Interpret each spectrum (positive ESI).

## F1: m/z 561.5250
{"mzs": [279.2685,81.0701,121.1015,95.0857,109.1014,83.0856,97.1011,97.0653,67.0545,69.0701,135.1167,87.8675,69.0337,57.0703,93.0700,158.9125], "intensities": [100,98,82,72,72,32,30,26,24,23,23,19,19,18,17,16], "assignment": ["C19H35O+","C6H9+","C9H13+","C7H11+","C8H13+","C6H11+","C7H13+","C6H9O+","C5H7+","C5H9+","C10H15+","","C4H5O+","C4H9+","C7H9+",""]}
Assignment: Best ion formula, uncertain: C37H69O3+.

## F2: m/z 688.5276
{"mzs": [325.2738,339.2899,311.2586,364.2591,133.0863,89.0598,95.0857,135.1170,378.2756,279.2677,547.5099,177.1122,81.0698,104.1047,83.0858,97.1011,350.2455,109.1017,227.7676,121.1016,107.0851,119.1589,67.0547,109.0532,147.8325], "intensities": [100,31,30,19,14,10,8,4,4,4,3,3,3,3,3,3,3,2,2,2,2,2,2,2,2], "assignment": ["C20H37O3+","C21H39O3+","C19H35O3+","","","","C7H11+","C10H15+","","","","","","","","","","","","","","","","",""]}
Assignment: The ion is C38H75NO7P+.

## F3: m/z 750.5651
{"mzs": [184.0734,750.5628,465.0297,682.5286,87.0739,245.9431], "intensities": [100,4,3,3,3,3], "assignment": ["C5H15NO4P+","C40H81NO9P+ (precursor)","","","",""]}
Assignment: The ion is C40H81NO9P+. Class: Glycerophospholipids.
Structure candidates for C40H81NO9P [M]+, most likely first: CCCCCCCCCCCCCCCC(=O)OC(C(=O)CCCCCCCCCCCCCCC)C(COP(=O)(O)OCC[N+](C)(C)C)OO: 0.12; not listed: 0.88

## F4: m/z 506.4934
{"mzs": [250.2528,268.2633,264.2683,506.4940,238.2539,88.1122,282.2795,395.4169,70.0269,51.0720], "intensities": [100,15,14,9,9,3,2,2,2,2], "assignment": ["C17H32N+","C17H34NO+","C18H34N+","C33H64NO2+ (precursor)","C16H32N+","","","","",""]}
Assignment: The ion is C33H64NO2+. Class: Sphingolipids.

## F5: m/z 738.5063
{"mzs": [164.0083,597.4849,120.9661,575.5040,738.4990,695.4620,184.0737,413.2033,414.3722,540.8727,551.3526,59.0494], "intensities": [100,55,37,34,33,23,7,3,3,3,3,2], "assignment": ["C2H8NNaO4P+","C37H66NaO4+","","","C39H74NNaO8P+ (precursor)","C37H69NaO8P+","","","","","",""]}
Assignment: The ion is C39H74NNaO8P+.

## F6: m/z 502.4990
{"mzs": [264.2685,155.9589,180.2157,52.9667,58.9439], "intensities": [100,5,5,5,4], "assignment": ["C18H34N+","","","",""]}
Assignment: The ion is C34H64NO+.

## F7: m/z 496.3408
{"mzs": [184.0736,398.8307,380.8235,362.8091,198.2334,424.8790,218.0372,337.0100,319.1912,86.0968,349.8276,115.9934], "intensities": [100,12,8,2,2,2,2,2,2,2,2,2], "assignment": ["C5H15NO4P+","","","","","","","","","","",""]}
Assignment: The ion is C24H51NO7P+. Class: Glycerophospholipids.

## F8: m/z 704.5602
{"mzs": [184.0736,563.5040,86.0965], "intensities": [100,4,1], "assignment": ["C5H15NO4P+","",""]}
Assignment: [M+H]+ of PC O-31:1, C39H78NO7P.

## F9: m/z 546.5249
{"mzs": [262.2529,280.2633,250.2523,264.2683,546.5224,284.2975,252.8856,275.0744,81.0700], "intensities": [100,15,11,8,8,1,1,1,1], "assignment": ["C18H32N+","C18H34NO+","C17H32N+","C18H34N+","C36H68NO2+ (precursor)","","","",""]}
Assignment: The ion is C36H68NO2+.

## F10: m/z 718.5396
{"mzs": [577.5197,184.0735,95.0856,83.0856,81.0700,97.1014,237.2217,71.0858,109.1014,57.0703,123.1168,265.2525,85.1013,239.2370,111.1169,69.0702,121.1012,135.1169,137.1328,280.2644,267.2687,67.0545,578.5223], "intensities": [100,16,5,3,3,3,2,2,2,2,2,2,2,2,2,2,2,1,1,1,1,1,1], "assignment": ["C37H69O4+","C5H15NO4P+","C7H11+","","","","","","","","","","","","","","","","","","","",""]}
Assignment: The ion is C39H77NO8P+. Class: Glycerophospholipids.

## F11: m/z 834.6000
{"mzs": [184.0736,834.5900,86.0966,573.6829,431.6537,165.1141,70.0428], "intensities": [100,2,2,2,1,1,1], "assignment": ["C5H15NO4P+","","","","","",""]}
Assignment: PC 40:6, C48H84NO8P, [M+H]+; phosphatidylcholine by its class-specific fragments. Sum composition; the individual chains are not resolved.

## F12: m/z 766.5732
{"mzs": [184.0735,297.7679,86.0969,87.9940], "intensities": [100,3,3,2], "assignment": ["C5H15NO4P+","","",""]}
Assignment: The ion is C44H81NO7P+. Class: Glycerophospholipids.

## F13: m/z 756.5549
{"mzs": [615.5345,341.3051,327.2895,615.4408,184.0739,88.1122,59.0496,97.0212,227.7464,169.8263,235.1314], "intensities": [100,47,8,8,7,5,5,5,4,4,4], "assignment": ["C40H71O4+","C21H41O3+","C20H39O3+","C34H64O7P+","C5H15NO4P+","C5H14N+","C3H7O+","","","",""]}
Assignment: The ion is C42H79NO8P+.

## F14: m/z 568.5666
{"mzs": [568.5670,284.2942,311.2937,312.3261,88.1122,164.0549,75.1066], "intensities": [100,20,16,6,2,2,2], "assignment": ["C36H74NO3+ (precursor)","C18H38NO+","C20H39O2+","C20H42NO+","C5H14N+","",""]}
Assignment: The ion is C36H74NO3+.

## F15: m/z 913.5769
{"mzs": [283.0187,631.5637,653.5464,913.5690,409.0807,156.1600,83.0276,356.4023], "intensities": [100,16,8,7,6,4,4,4], "assignment": ["C6H13NaO9P+","C39H76NaO4+","","C47H87NaO13P+ (precursor)","","","",""]}
Assignment: [M+Na]+ of PI 38:2, C47H87O13P. Another ion of the same compound would help confirm this.

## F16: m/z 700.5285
{"mzs": [311.2582,390.2768,292.3003,121.1015,95.0857,81.0701,123.1170,83.0856,97.1013,109.1012,135.1172,149.1330,69.0701,559.5006,107.0855,111.1168,67.0546,237.2212,339.2904,137.1332], "intensities": [100,24,4,4,4,3,2,2,2,2,1,1,1,1,1,1,1,1,1,1], "assignment": ["C19H35O3+","C20H41NO4P+","","","","","","","","","","","","","","","","","",""]}
Assignment: The ion is C39H75NO7P+. Class: Glycerophospholipids.

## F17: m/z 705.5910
{"mzs": [184.0735,86.0966,185.0771], "intensities": [100,2,1], "assignment": ["C5H15NO4P+","",""]}
Assignment: [M+H]+ of SM 34:0;O2, C39H81N2O6P.

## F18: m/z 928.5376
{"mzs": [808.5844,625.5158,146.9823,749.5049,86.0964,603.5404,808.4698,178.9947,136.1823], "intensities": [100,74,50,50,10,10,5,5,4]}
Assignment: Unknown.

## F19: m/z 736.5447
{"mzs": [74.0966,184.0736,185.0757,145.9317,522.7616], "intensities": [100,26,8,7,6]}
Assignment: Not annotated.

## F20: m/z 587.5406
{"mzs": [95.0854,81.0699,109.1010,97.1013,69.0701,512.3438,564.2510,121.1013,346.9210,472.5583,284.9418,69.0336,83.0852,287.7179,226.0059], "intensities": [100,57,49,41,41,32,31,29,27,27,26,26,26,26,24], "assignment": ["C7H11+","C6H9+","C8H13+","C7H13+","C5H9+","","","C9H13+","","","","C4H5O+","C6H11+","",""]}
Assignment: The ion is C39H71O3+.

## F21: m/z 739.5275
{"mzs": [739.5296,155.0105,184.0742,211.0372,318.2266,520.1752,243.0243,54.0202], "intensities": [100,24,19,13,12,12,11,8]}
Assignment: Not annotated.

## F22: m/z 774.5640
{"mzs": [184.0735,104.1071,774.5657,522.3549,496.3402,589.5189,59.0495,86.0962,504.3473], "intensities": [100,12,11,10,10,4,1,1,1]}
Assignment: Unknown.

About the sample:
Organism: Homo sapiens
MS platform: Thermo Q Exactive Orbitrap
This injection: genotype: wild type control; strain: 22Rv1; extract: butanol-methanol 1:1; material: prostate cancer cells; condition: 22rv1_CTL; chromatography: Reversed phase; Acquity CSH C18 (100 x 2.1mm, 1.7um)
Title: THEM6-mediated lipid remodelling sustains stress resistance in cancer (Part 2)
